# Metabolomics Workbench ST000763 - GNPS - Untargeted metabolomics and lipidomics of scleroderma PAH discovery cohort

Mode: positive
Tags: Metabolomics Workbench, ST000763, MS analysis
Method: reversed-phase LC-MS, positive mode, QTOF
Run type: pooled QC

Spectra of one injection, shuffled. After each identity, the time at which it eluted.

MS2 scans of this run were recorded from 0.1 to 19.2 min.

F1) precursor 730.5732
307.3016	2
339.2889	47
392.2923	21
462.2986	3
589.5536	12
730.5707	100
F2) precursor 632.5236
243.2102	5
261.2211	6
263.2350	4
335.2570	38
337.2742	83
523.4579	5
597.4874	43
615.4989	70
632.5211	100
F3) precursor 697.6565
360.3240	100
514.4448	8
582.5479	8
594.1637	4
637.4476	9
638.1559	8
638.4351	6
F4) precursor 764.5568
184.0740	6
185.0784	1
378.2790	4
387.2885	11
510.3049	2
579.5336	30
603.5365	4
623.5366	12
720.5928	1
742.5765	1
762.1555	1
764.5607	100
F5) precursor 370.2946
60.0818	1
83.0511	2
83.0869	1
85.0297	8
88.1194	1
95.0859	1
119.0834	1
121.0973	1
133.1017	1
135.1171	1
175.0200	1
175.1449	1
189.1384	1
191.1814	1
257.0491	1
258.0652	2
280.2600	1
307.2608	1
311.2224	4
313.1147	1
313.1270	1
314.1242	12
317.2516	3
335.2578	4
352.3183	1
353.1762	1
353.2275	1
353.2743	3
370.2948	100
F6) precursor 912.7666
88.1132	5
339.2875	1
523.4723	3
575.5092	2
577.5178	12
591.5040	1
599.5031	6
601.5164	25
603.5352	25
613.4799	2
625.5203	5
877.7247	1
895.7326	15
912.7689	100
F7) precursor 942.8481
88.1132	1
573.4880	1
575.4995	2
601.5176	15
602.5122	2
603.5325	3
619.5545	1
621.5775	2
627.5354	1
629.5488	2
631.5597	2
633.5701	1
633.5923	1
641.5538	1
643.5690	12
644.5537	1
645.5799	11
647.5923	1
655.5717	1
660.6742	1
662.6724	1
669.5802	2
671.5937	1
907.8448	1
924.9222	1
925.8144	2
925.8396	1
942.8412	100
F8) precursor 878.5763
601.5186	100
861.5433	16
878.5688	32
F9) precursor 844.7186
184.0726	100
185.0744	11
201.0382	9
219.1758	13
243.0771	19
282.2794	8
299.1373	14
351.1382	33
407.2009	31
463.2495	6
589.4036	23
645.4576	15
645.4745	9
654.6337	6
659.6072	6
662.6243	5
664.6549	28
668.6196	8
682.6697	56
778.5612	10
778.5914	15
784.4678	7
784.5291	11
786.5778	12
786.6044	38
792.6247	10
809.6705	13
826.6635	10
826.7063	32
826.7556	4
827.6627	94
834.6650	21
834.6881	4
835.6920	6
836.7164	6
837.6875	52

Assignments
F1 (730.5732): [M+H]+ of C41H80NO7P. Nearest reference: PE O-36:2; the fit is partial. Sum composition; the individual chains are not resolved. Class: ether phosphatidylethanolamine. Elutes at 7.68 min.
Peak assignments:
339.2889 = C21H39O3+
392.2923 = C20H43NO4P+
462.2986 = C23H45NO6P+
730.5707 = C41H81NO7P+ (precursor)
F2 (632.5236): Level 4: C37H71NO5 | [M+Na]+. Elutes at 6.91 min.
Peak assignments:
263.2350 = C16H32NaO+
335.2570 = C19H36NaO3+
615.4989 = C37H68NaO5+ (NH3 lost)
632.5211 = C37H71NNaO5+ (precursor)
F3 (697.6565): Ion formula C44H86N2NaO2+; adduct and structure open. This ion alone may not settle the call. Elutes at 4.51 min.
Peak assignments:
360.3240 = C22H43NNaO+
F4 (764.5568): Ion formula C44H79NO7P+; adduct and structure open. Likely class: Glycerophospholipids. Elutes at 6.92 min.
Peak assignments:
184.0740 = C5H15NO4P+
387.2885 = C25H39O3+
579.5336 = C37H71O4+ (C7H8NO3P lost)
603.5365 = C39H71O4+ (C5H8NO3P lost)
764.5607 = C44H79NO7P+ (precursor)
F5 (370.2946): Level 3: CAR 14:1 | C21H39NO4 | [M+H]+. Double-bond position and branching are not determined. Elutes at 0.75 min.
Peak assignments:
60.0818 = C3H10N+
95.0859 = C7H11+
133.1017 = C10H13+
135.1171 = C10H15+
311.2224 = C18H31O4+ (C3H9N lost)
335.2578 = C21H35O3+ (H2O + NH3 lost)
370.2948 = C21H40NO4+ (precursor)
F6 (912.7666): Ion formula C57H102NO7+; adduct and structure open. Likely class: Glycerolipids. Elutes at 9.83 min.
Peak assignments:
523.4723 = C33H63O4+
577.5178 = C37H69O4+
599.5031 = C39H67O4+
603.5352 = C39H71O4+
625.5203 = C41H69O4+
912.7689 = C57H102NO7+ (precursor)
F7 (942.8481): Lipid: TG 57:4 (C60H108O6, [M+NH4]+). Elutes at 10.84 min.
Peak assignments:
88.1132 = C5H14N+
573.4880 = C37H65O4+
601.5176 = C39H69O4+
627.5354 = C41H71O4+
629.5488 = C41H73O4+
641.5538 = C42H73O4+
643.5690 = C42H75O4+
655.5717 = C43H75O4+
669.5802 = C44H77O4+
942.8412 = C60H112NO6+ (precursor)
F8 (878.5763): Likely formula C45H81O13P ([M+NH4]+, ion C45H85NO13P+). Likely class: Glycerophospholipids. Elutes at 5.46 min.
Peak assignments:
601.5186 = C39H69O4+
878.5688 = C45H85NO13P+ (precursor)
F9 (844.7186): ether phosphatidylcholine; PC O-41:1; C49H98NO7P; [M+H]+. Elutes at 8.38 min.
Peak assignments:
184.0726 = C9H12O4+•
219.1758 = C15H23O+
282.2794 = C18H36NO+
682.6697 = C43H88NO4+ (C6H11O3P lost)
826.7063 = C49H97NO6P+ (H2O lost)
